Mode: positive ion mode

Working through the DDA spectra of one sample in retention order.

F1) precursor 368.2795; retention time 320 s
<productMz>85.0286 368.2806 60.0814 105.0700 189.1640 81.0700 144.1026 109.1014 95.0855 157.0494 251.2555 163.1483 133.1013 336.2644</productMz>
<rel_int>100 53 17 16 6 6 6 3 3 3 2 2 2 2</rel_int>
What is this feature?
Fragments: 85.0286 C4H5O2+, 60.0814 C3H10N+. Composition C21H38NO4+; not identified further. (p = 1.00)

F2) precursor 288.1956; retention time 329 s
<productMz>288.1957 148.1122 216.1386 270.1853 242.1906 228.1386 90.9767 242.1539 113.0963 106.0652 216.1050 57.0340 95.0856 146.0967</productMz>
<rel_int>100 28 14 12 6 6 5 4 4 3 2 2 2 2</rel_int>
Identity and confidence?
Formula only (level 4): ion C18H26NO2+; adduct uncertain.

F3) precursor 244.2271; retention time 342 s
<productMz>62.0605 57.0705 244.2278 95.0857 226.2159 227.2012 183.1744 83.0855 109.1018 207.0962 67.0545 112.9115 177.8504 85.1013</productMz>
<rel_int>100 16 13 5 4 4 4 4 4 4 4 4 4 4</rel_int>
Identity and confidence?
Neutral formula C14H29NO2 ([M+H]+); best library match N-lauroylethanolamine, SMILES CCCCCCCCCCCC(=O)NCCO. Branching and double-bond position are not determined by this spectrum. (Organonitrogen compounds)

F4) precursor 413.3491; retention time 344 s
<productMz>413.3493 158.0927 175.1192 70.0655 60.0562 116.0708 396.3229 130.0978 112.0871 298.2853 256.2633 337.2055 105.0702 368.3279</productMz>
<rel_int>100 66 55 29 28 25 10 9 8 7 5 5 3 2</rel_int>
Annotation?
C22H44N4O3, [M+H]+: C16:0 N-Acyl Arginine or an isomer (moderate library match). C(=O)(CCCCCCCCCCCCCCC)NC(CCCNC(=N)N)C(=O)O Branching and double-bond position are not determined by this spectrum.

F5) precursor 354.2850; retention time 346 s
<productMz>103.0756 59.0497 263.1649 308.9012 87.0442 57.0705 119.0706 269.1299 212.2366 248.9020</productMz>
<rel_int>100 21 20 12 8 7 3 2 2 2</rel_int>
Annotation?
Fragments: 103.0756 C5H11O2+, 87.0442 C4H7O2+, 59.0497 C3H7O+, 57.0705 C4H9+. Likely formula C17H36O6 ([M+NH4]+, ion C17H40NO6+). Class: Organooxygen compounds. (p = 0.93).
Structure candidates for C17H36O6 [M+NH4]+, most likely first: CCCCOCCOCCOCOCCOCCOCCCC: 0.40; not listed: 0.60

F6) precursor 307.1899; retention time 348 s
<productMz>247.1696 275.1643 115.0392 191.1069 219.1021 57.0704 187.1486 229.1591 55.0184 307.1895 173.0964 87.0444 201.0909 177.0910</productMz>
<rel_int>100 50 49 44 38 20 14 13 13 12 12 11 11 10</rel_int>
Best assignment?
Fragment formulas: 275.1643 C17H23O3+, 247.1696 C16H23O2+. Composition C18H27O4+; not identified further. (p = 1.00)

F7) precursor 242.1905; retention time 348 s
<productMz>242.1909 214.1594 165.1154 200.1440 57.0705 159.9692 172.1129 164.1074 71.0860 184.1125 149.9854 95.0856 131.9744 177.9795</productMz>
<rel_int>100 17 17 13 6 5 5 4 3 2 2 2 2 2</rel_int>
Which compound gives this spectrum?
Composition C17H24N+; not identified further. Another ion of the same compound would help confirm this. (p = 0.90)

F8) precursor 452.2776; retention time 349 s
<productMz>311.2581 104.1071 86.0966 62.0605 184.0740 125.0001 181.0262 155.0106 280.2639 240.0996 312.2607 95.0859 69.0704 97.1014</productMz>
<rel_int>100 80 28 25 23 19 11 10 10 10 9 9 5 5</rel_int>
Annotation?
Composition C21H43NO7P+; not identified further. Class: Glycerophospholipids. (p = 0.99)

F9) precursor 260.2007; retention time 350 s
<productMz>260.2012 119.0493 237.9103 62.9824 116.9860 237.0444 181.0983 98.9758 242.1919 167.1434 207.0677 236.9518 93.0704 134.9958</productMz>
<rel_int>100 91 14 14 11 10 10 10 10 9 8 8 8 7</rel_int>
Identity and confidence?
Composition C17H26NO+; not identified further. (p = 0.92)

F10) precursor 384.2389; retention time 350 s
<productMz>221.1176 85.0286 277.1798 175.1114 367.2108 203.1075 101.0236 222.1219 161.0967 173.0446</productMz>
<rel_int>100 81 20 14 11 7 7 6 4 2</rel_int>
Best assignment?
Assigned ions: 277.1798 C17H25O3+, 221.1176 C13H17O3+, 175.1114 C12H15O+, 85.0286 C4H5O2+. Ion formula probably C20H34NO6+. (p = 0.72)

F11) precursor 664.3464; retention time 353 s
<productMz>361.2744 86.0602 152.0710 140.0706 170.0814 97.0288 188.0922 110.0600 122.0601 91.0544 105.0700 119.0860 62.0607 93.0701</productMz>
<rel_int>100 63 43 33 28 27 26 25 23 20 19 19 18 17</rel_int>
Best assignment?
Likely formula C31H54NO12P ([M+H]+, ion C31H55NO12P+). (p = 0.92).
Structure candidates for C31H54NO12P [M+H]+, most likely first: CCCCCC=CCC=CCC=CCC=CCCCC(=O)OC(CO)COP(=O)(O)OCCNCC1(O)OCC(O)C(O)C1O (in silico): 0.14; CCCCCC=CCC=CCC=CCC=CCCCC(=O)OCC(O)COP(=O)(O)OCCNCC1(O)OCC(O)C(O)C1O (in silico): 0.08; not listed: 0.78

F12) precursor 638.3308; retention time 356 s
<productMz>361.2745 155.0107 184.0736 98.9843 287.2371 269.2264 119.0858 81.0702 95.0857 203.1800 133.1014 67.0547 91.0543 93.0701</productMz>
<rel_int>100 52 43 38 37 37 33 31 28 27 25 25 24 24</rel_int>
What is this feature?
Composition C29H53NO12P+; not identified further. Class: Glycerophospholipids. (p = 0.99)
